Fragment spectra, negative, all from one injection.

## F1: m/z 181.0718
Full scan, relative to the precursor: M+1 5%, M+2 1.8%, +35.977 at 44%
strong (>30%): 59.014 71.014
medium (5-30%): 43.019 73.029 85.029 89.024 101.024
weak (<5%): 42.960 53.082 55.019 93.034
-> Tentative: Mannitol (C6H14O6, [M-H]-), OCC(O)C(O)C(O)C(O)CO, or a close isomer. Belongs to Organic oxygen compounds > Organooxygen compounds. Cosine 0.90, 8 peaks. It comes off at 10.2 min. CE 35.
Fragment ions: 43.019 C2H3O- (loss of C4H10O5); 55.019 C3H3O- (loss of C3H10O5); 59.014 C2H3O2- (loss of C4H10O4); 71.014 C3H3O2- (loss of C3H10O4); 73.029 C3H5O2- (loss of C3H8O4); 85.029 C4H5O2- (loss of C2H8O4); 89.024 C3H5O3- (loss of C3H8O3); 101.024 C4H5O3- (loss of C2H8O3)

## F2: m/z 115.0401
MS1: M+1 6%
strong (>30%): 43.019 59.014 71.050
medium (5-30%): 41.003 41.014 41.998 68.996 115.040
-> The ion is C5H7O3-. It comes off at 9.9 min. CE 35.
Fragment ions: 41.003 C2HO- (loss of C3H6O2); 43.019 C2H3O- (loss of C3H4O2); 59.014 C2H3O2- (loss of C3H4O); 71.050 C4H7O- (loss of CO2); 115.040 precursor

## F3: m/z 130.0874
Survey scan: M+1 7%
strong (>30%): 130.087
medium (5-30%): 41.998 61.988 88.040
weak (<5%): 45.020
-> The ion is C6H12NO2-. It comes off at 9.7 min. CE 35.
Fragment ions: 41.998 CNO- (loss of C5H12O); 88.040 C3H6NO2- (loss of C3H6); 130.087 precursor

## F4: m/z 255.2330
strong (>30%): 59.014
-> Ion C16H31O2-, likely [M-H]- of C16H32O2; structure open. Class: Fatty Acyls. It comes off at 9.9 min. CE 35.
Fragment ions: 59.014 C2H3O2- (loss of C14H28)
Ranked candidates for C16H32O2 [M-H]-: Palmitic acid, CCCCCCCCCCCCCCCC(=O)O, p=0.30; Tetradecyl acetate, CCCCCCCCCCCCCCOC(C)=O, p=0.07; something else, p=0.63

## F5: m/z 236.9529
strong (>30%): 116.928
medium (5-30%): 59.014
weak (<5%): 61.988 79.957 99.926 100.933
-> No annotation. It comes off at 10.0 min. CE 35.

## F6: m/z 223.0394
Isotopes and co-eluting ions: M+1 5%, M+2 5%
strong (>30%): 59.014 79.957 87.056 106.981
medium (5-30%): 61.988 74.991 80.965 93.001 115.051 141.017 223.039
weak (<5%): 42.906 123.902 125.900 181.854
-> Ion C6H11N2O5S-, likely [M-H]- of C6H12N2O5S; structure open. Class: Carboxylic acids and derivatives. It comes off at 9.5 min. CE 35.
Fragment ions: 59.014 C2H3O2- (loss of C4H8N2O3S); 74.991 C2H3OS- (loss of C4H8N2O4); 80.965 HO3S- (loss of C6H10N2O2); 87.056 C3H7N2O- (loss of C3H4O4S); 93.001 C2H5O2S- (loss of C4H6N2O3); 106.981 C2H3O3S- (loss of C4H8N2O2); 115.051 C4H7N2O2- (loss of C2H4O3S); 223.039 precursor
Ranked candidates for C6H12N2O5S [M-H]-: CC(NC=O)C(=O)NCCS(=O)(=O)O (in silico), p=0.13; something else, p=0.87

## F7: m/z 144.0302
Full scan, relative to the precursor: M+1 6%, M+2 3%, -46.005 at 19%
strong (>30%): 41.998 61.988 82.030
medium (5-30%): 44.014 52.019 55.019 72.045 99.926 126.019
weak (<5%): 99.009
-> The ion is C5H6NO4-. It comes off at 10.4 min. CE 35.
Fragment ions: 41.998 CNO- (loss of C4H6O3); 44.014 CH2NO- (loss of C4H4O3); 52.019 C3H2N- (loss of C2H4O4); 55.019 C3H3O- (loss of C2H3NO3); 72.045 C3H6NO- (loss of C2O3); 82.030 C4H4NO- (loss of CH2O3); 126.019 C5H4NO3- (loss of H2O)

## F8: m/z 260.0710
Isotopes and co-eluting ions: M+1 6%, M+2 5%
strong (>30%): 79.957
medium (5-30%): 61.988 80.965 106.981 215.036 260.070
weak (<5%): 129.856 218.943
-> Ion C9H14N3O4S-, likely [M-H]- of C9H15N3O4S; structure open. It comes off at 8.4 min. CE 35.
Fragment ions: 80.965 HO3S- (loss of C9H13N3O); 106.981 C2H3O3S- (loss of C7H11N3O); 215.036 C7H9N3O3S-•; 260.070 precursor

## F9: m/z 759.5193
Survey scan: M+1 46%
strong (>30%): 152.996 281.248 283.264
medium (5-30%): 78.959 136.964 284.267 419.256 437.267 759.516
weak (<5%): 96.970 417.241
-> Ion C41H76O10P-, likely [M-H]- of C41H77O10P; structure open. Class: Glycerophospholipids. It comes off at 8.5 min. CE 35.
Fragment ions: 78.959 O3P-; 136.964 C2H2O5P-; 152.996 C3H6O5P-; 281.248 C18H33O2-; 283.264 C18H35O2-; 419.256 C21H40O6P-; 437.267 C21H42O7P-; 759.516 precursor

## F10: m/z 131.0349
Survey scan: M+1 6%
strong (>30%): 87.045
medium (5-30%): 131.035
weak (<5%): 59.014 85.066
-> The ion is C5H7O4-. It comes off at 9.1 min. CE 35.
Fragment ions: 59.014 C2H3O2- (loss of C3H4O2); 87.045 C4H7O2- (loss of CO2); 131.035 precursor

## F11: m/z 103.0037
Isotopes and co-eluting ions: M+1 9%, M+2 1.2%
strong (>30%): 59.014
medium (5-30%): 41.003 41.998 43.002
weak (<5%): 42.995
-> Ion C3H3O4-, likely [M-H]- of C3H4O4; structure open. It comes off at 9.2 min. CE 35.
Fragment ions: 41.003 C2HO- (loss of CH2O3); 59.014 C2H3O2- (loss of CO2)
Ranked candidates for C3H4O4 [M-H]-: Hydroxypyruvate, O=C(O)C(=O)CO, p=0.29; something else, p=0.71

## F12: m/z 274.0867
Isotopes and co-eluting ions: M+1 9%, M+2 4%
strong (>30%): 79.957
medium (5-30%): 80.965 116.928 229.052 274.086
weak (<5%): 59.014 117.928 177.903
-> Ion C10H16N3O4S-, likely [M-H]- of C10H17N3O4S; structure open. It comes off at 10.4 min. CE 35.
Fragment ions: 59.014 C2H3O2-; 80.965 HO3S- (loss of C10H15N3O); 274.086 precursor
Ranked candidates for C10H17N3O4S [M-H]-: Nc1ccc(N(CCO)CCS(=O)(=O)O)cc1N (in silico), p=0.19; something else, p=0.81

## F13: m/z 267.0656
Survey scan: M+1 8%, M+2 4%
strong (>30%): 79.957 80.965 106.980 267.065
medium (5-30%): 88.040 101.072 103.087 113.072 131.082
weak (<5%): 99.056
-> Ion C8H15N2O6S-, likely [M-H]- of C8H16N2O6S; structure open. It comes off at 9.8 min. CE 35.
Fragment ions: 80.965 HO3S- (loss of C8H14N2O3); 88.040 C3H6NO2- (loss of C5H9NO4S); 99.056 C4H7N2O- (loss of C4H8O5S); 101.072 C4H9N2O- (loss of C4H6O5S); 103.087 C4H11N2O- (loss of C4H4O5S); 106.980 C2H3O3S- (loss of C6H12N2O3); 113.072 C5H9N2O- (loss of C3H6O5S); 131.082 C5H11N2O2- (loss of C3H4O4S); 267.065 precursor
Ranked candidates for C8H16N2O6S [M-H]-: O=CN(CCO)CCN(C=O)CCS(=O)(=O)O, p=0.48; something else, p=0.52

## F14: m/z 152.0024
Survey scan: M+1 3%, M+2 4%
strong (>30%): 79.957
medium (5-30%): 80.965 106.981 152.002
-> Ion C3H6NO4S-, likely [M-H]- of C3H7NO4S; structure open. Class: Organic sulfonic acids and derivatives. It comes off at 8.5 min. CE 35.
Fragment ions: 80.965 HO3S- (loss of C3H5NO); 106.981 C2H3O3S- (loss of CH3NO); 152.002 precursor
Ranked candidates for C3H7NO4S [M-H]-: 2-formamidoethanesulfonic acid, O=CNCCS(=O)(=O)O (in silico), p=0.19; something else, p=0.81

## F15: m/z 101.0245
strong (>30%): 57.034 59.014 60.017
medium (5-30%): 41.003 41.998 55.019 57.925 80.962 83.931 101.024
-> The ion is C4H5O3-. May be an in-source fragment. It comes off at 10.1 min. CE 35.
Fragment ions: 41.003 C2HO- (loss of C2H4O2); 55.019 C3H3O- (loss of CH2O2); 57.034 C3H5O- (loss of CO2); 59.014 C2H3O2- (loss of C2H2O); 101.024 precursor

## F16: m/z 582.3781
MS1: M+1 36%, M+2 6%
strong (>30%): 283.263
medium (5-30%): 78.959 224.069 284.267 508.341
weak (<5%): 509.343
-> LPC 18:0, C26H54NO7P, [M+CH3COO]- (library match). The spectrum gives chain length, not branching or attachment site. Belongs to lysophosphatidylcholine. It comes off at 8.3 min. CE 35.
Fragment ions: 78.959 O3P-; 224.069 C7H15NO5P-; 283.263 C18H35O2-; 508.341 C25H51NO7P- (loss of C3H6O2)

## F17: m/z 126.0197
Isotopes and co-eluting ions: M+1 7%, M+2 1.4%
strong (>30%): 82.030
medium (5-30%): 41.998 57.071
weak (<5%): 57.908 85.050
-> Ion C5H4NO3-, likely [M-H]- of C5H5NO3; structure open. It comes off at 10.4 min. CE 35.
Fragment ions: 41.998 CNO- (loss of C4H4O2); 82.030 C4H4NO- (loss of CO2)
Ranked candidates for C5H5NO3 [M-H]-: 2H-1,4-oxazine-5-carboxylic acid, O=C(O)C1=COCC=N1, p=0.14; 4-hydroxy-1H-pyrrole-3-carboxylic acid, O=C(O)c1c[nH]cc1O, p=0.04; 5-methyl-1,2-oxazole-4-carboxylic acid, Cc1oncc1C(=O)O, p=0.03; something else, p=0.79

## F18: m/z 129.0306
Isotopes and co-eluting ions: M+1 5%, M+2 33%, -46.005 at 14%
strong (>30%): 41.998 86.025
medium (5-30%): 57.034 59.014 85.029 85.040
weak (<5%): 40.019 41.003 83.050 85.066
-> The ion is C4H5N2O3-. Class: Carboxylic acids and derivatives. It comes off at 10.3 min. CE 35.
Fragment ions: 40.019 C2H2N- (loss of C2H3NO3); 41.003 C2HO- (loss of C2H4N2O2); 41.998 CNO- (loss of C3H5NO2); 57.034 C3H5O- (loss of CN2O2); 59.014 C2H3O2- (loss of C2H2N2O); 85.040 C3H5N2O- (loss of CO2); 86.025 C3H4NO2- (loss of HNCO)

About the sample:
Species: Homo sapiens
Mass spectrometer: Thermo Orbitrap Fusion Lumos Tribrid
Preparation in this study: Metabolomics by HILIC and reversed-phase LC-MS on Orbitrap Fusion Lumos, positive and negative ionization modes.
Material: CAR-T cells
Treatment: untreated control
Health: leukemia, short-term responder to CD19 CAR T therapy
Method: HILIC negative mode
Sample metadata: outcome: Short term responders
Title: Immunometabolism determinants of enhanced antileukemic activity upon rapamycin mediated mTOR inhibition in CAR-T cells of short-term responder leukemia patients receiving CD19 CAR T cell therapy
